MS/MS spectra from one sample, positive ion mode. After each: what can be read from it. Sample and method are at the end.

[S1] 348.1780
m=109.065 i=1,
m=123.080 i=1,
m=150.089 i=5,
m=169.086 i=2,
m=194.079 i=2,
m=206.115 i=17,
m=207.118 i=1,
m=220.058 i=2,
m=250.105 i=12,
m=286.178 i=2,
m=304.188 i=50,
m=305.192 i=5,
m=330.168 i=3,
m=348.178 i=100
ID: C17H27NNaO5+; most likely C17H27NO5 as [M+Na]+. No structure assigned. Estimated probability 0.99. Elutes at 263 s.
Peak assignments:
  150.089 C7H13NNaO+
  206.115 C10H17NNaO2+
  250.105 C11H17NNaO4+
  304.188 C16H27NNaO3+
  330.168 C17H25NNaO4+
  348.178 C17H27NNaO5+ precursor

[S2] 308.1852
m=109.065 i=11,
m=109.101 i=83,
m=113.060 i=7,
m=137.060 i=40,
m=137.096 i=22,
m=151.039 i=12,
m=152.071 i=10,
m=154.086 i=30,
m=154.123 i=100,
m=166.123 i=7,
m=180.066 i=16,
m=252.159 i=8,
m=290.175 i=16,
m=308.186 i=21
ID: The ion is C17H26NO4+. Estimated probability 1.00. Elutes at 260 s.
Peak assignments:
  109.065 C7H9O+
  109.101 C8H13+
  113.060 C6H9O2+
  137.060 C8H9O2+
  137.096 C9H13O+
  151.039 C8H7O3+
  152.071 C8H10NO2+
  154.086 C8H12NO2+
  154.123 C9H16NO+
  166.123 C10H16NO+
  180.066 C9H10NO3+
  252.159 C14H22NO3+
  290.175 C17H24NO3+
  308.186 C17H26NO4+ precursor

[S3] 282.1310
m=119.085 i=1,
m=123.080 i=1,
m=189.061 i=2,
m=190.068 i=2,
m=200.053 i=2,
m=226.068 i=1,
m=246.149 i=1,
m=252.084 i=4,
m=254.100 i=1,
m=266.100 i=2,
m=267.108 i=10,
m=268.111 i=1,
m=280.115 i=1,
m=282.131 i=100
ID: The ion is C18H20NS+. Estimated probability 0.98. Elutes at 291 s.
Peak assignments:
  119.085 C9H11+
  189.061 C11H11NS+•
  190.068 C11H12NS+
  200.053 C12H10NS+
  226.068 C14H12NS+
  252.084 C16H14NS+
  254.100 C16H16NS+
  266.100 C17H16NS+
  267.108 C17H17NS+•
  282.131 C18H20NS+ precursor

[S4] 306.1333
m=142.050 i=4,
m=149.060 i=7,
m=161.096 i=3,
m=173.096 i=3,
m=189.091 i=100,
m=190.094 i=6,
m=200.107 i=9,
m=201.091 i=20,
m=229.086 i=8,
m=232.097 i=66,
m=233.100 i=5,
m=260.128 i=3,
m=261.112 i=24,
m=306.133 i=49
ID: C16H20NO5+; most likely C16H19NO5 as [M+H]+. No structure assigned. Estimated probability 0.91. Elutes at 288 s.
Peak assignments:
  149.060 C9H9O2+
  189.091 C12H13O2+
  200.107 C13H14NO+
  201.091 C13H13O2+
  229.086 C14H13O3+
  232.097 C13H14NO3+
  261.112 C15H17O4+
  306.133 C16H20NO5+ precursor

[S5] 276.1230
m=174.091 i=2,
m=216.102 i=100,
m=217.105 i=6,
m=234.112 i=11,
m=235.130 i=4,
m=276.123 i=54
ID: The ion is C15H18NO4+. Estimated probability 0.99. Elutes at 254 s.
Peak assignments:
  216.102 C13H14NO2+
  234.112 C13H16NO3+
  276.123 C15H18NO4+ precursor

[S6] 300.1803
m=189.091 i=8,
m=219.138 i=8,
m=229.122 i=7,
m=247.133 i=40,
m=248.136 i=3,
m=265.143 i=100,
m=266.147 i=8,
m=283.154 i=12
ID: C15H26NO5+; most likely C15H22O5 as [M+NH4]+. No structure assigned. Estimated probability 0.99. Elutes at 252 s.
Peak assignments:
  189.091 C12H13O2+
  219.138 C14H19O2+
  229.122 C15H17O2+
  247.133 C15H19O3+
  265.143 C15H21O4+
  283.154 C15H23O5+

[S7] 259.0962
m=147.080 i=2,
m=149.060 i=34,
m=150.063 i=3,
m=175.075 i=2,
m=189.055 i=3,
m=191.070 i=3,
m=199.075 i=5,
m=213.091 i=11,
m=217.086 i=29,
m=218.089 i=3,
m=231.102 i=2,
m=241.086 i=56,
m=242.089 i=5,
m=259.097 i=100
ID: The ion is C15H15O4+. Possibly formed in the source. Estimated probability 1.00. Elutes at 259 s.
Peak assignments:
  149.060 C9H9O2+
  189.055 C11H9O3+
  191.070 C11H11O3+
  199.075 C13H11O2+
  213.091 C14H13O2+
  217.086 C13H13O3+
  241.086 C15H13O3+
  259.097 C15H15O4+ precursor

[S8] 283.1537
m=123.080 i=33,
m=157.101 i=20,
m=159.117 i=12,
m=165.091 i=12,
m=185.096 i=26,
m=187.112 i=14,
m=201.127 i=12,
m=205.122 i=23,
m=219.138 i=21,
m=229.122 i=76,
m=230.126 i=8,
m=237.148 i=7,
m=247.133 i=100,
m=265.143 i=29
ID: The ion is C15H23O5+. Estimated probability 1.00. Elutes at 260 s.
Peak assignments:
  123.080 C8H11O+
  157.101 C12H13+
  159.117 C12H15+
  165.091 C10H13O2+
  185.096 C13H13O+
  187.112 C13H15O+
  201.127 C14H17O+
  205.122 C13H17O2+
  219.138 C14H19O2+
  229.122 C15H17O2+
  237.148 C14H21O3+
  247.133 C15H19O3+
  265.143 C15H21O4+

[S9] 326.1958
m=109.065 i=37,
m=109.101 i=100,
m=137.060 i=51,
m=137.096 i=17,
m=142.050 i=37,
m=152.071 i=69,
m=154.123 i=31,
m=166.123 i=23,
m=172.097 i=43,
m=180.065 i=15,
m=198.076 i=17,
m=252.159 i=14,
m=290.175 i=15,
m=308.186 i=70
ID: The ion is C17H28NO5+. Estimated probability 1.00. Elutes at 263 s.
Peak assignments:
  109.065 C7H9O+
  109.101 C8H13+
  137.060 C8H9O2+
  137.096 C9H13O+
  142.050 C6H8NO3+
  152.071 C8H10NO2+
  154.123 C9H16NO+
  166.123 C10H16NO+
  172.097 C8H14NO3+
  180.065 C9H10NO3+
  198.076 C9H12NO4+
  252.159 C14H22NO3+
  290.175 C17H24NO3+
  308.186 C17H26NO4+

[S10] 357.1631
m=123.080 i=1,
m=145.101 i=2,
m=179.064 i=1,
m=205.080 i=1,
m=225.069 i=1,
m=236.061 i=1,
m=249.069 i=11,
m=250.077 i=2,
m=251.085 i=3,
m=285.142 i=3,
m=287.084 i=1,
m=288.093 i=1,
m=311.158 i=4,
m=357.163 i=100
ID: Tentative composition C20H25N2O2S+. Estimated probability 0.58. Elutes at 294 s.
Peak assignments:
  123.080 C8H11O+
  145.101 C11H13+
  179.064 C9H11N2S+
  205.080 C11H13N2S+
  225.069 C10H13N2O2S+
  249.069 C12H13N2O2S+
  250.077 C12H14N2O2S+•
  251.085 C12H15N2O2S+
  285.142 C17H21N2S+
  287.084 C15H15N2O2S+
  311.158 C19H23N2S+
  357.163 C20H25N2O2S+ precursor

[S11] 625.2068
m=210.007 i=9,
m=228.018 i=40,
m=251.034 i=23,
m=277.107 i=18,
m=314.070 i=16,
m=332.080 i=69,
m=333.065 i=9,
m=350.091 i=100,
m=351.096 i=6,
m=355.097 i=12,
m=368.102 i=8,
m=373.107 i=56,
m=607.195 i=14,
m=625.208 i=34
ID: Formula only (level 4): C26H30F2N6O10, [M+H]+. Elutes at 261 s.
Peak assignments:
  314.070 C11H10F2N5O4+
  350.091 C11H14F2N5O6+
  368.102 C11H16F2N5O7+
  607.195 C26H29F2N6O9+
  625.208 C26H31F2N6O10+ precursor

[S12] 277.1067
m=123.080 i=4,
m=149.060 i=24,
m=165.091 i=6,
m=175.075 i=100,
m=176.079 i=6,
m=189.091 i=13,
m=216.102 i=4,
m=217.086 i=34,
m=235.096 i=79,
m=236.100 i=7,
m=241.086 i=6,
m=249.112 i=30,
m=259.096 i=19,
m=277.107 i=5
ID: The ion is C15H17O5+. Estimated probability 1.00. Elutes at 264 s.
Peak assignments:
  123.080 C8H11O+
  149.060 C9H9O2+
  165.091 C10H13O2+
  175.075 C11H11O2+
  189.091 C12H13O2+
  217.086 C13H13O3+
  235.096 C13H15O4+
  241.086 C15H13O3+
  249.112 C14H17O4+
  259.096 C15H15O4+
  277.107 C15H17O5+ precursor

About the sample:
Organism: Streptomyces sp.
Acquired on: Q Exactive
Sample metadata: method: C18 reversed phase, positive mode DDA, Q Exactive; material: culture extract; medium: ISP-2 agar; extract: methanol; time: 14 days
Data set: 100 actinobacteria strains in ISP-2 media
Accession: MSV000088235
